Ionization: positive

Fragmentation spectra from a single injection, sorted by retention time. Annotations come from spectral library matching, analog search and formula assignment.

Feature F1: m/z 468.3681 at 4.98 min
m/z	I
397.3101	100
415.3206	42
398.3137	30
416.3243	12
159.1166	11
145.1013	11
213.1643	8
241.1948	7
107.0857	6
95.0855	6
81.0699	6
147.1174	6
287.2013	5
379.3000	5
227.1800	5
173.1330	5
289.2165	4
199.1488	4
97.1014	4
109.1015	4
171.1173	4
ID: [M+NH4]+ of trihydroxycholestanoic acid (C27H46O5); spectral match. CC(CCCC(C)C1CCC2C3C(O)CC4CC(O)CCC4(C)C3CC(O)C12C)C(=O)O.
Annotated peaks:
- m/z 81.0699 C6H9+
- m/z 95.0855 C7H11+
- m/z 97.1014 C7H13+
- m/z 107.0857 C8H11+
- m/z 109.1015 C8H13+
- m/z 145.1013 C11H13+
- m/z 147.1174 C11H15+
- m/z 159.1166 C12H15+
- m/z 171.1173 C13H15+
- m/z 173.1330 C13H17+
- m/z 199.1488 C15H19+
- m/z 213.1643 C16H21+
- m/z 227.1800 C17H23+
- m/z 241.1948 C18H25+
- m/z 379.3000 C27H39O+ (loss of H11NO4)
- m/z 397.3101 C27H41O2+ (loss of H9NO3)
- m/z 415.3206 C27H43O3+ (loss of 2 H2O + NH3)

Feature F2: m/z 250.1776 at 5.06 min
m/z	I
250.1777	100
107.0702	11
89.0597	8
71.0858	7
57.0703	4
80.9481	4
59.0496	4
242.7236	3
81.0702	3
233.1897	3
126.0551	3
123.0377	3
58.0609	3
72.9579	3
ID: Composition C13H25NNaO2+; not identified further. This ion alone may not settle the call. (p = 0.97).
Annotated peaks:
- m/z 57.0703 C4H9+
- m/z 59.0496 C3H7O+
- m/z 71.0858 C5H11+
- m/z 81.0702 C6H9+
- m/z 250.1777 C13H25NNaO2+ precursor

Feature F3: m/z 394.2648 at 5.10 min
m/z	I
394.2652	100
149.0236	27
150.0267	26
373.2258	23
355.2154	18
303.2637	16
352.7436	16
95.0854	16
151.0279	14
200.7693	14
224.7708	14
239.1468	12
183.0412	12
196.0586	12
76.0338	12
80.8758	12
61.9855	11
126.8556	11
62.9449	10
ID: No annotation.

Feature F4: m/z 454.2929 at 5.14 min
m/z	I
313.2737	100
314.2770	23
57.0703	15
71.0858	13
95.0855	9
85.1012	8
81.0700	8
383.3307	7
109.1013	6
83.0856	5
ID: Level 3: LPE 16:0 | C21H44NO7P | [M+H]+.
Annotated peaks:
- m/z 57.0703 C4H9+
- m/z 71.0858 C5H11+
- m/z 81.0700 C6H9+
- m/z 83.0856 C6H11+
- m/z 85.1012 C6H13+
- m/z 95.0855 C7H11+
- m/z 109.1013 C8H13+
- m/z 313.2737 C19H37O3+

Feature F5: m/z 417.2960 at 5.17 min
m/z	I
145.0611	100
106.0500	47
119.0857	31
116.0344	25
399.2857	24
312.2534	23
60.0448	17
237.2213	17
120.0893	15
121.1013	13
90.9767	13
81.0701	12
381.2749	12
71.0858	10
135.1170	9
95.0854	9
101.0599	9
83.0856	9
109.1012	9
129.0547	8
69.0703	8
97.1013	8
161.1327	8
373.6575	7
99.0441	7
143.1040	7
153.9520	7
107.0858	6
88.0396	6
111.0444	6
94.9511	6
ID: Ion C21H41N2O6+, likely [M+H]+ of C21H40N2O6; structure open. (p = 0.93).
Possible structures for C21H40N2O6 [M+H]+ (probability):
- CCCCCCCCCCCCCC(O)CC(=O)NCC(=O)NC(CO)C(=O)O (in silico) 0.07
- CC(C)CCCCCCCCCCC(O)CC(=O)NCC(=O)NC(CO)C(=O)O (in silico) 0.06
- not listed 0.87
Annotated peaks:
- m/z 60.0448 C2H6NO+
- m/z 69.0703 C5H9+
- m/z 71.0858 C5H11+
- m/z 81.0701 C6H9+
- m/z 83.0856 C6H11+
- m/z 88.0396 C3H6NO2+
- m/z 95.0854 C7H11+
- m/z 97.1013 C7H13+
- m/z 99.0441 C5H7O2+
- m/z 101.0599 C5H9O2+
- m/z 106.0500 C3H8NO3+
- m/z 107.0858 C8H11+
- m/z 109.1012 C8H13+
- m/z 111.0444 C6H7O2+
- m/z 116.0344 C4H6NO3+
- m/z 119.0857 C9H11+
- m/z 121.1013 C9H13+
- m/z 129.0547 C6H9O3+
- m/z 135.1170 C10H15+
- m/z 145.0611 C5H9N2O3+
- m/z 161.1327 C12H17+
- m/z 237.2213 C16H29O+
- m/z 312.2534 C18H34NO3+
- m/z 381.2749 C21H37N2O4+ (loss of 2 H2O)
- m/z 399.2857 C21H39N2O5+ (loss of H2O)
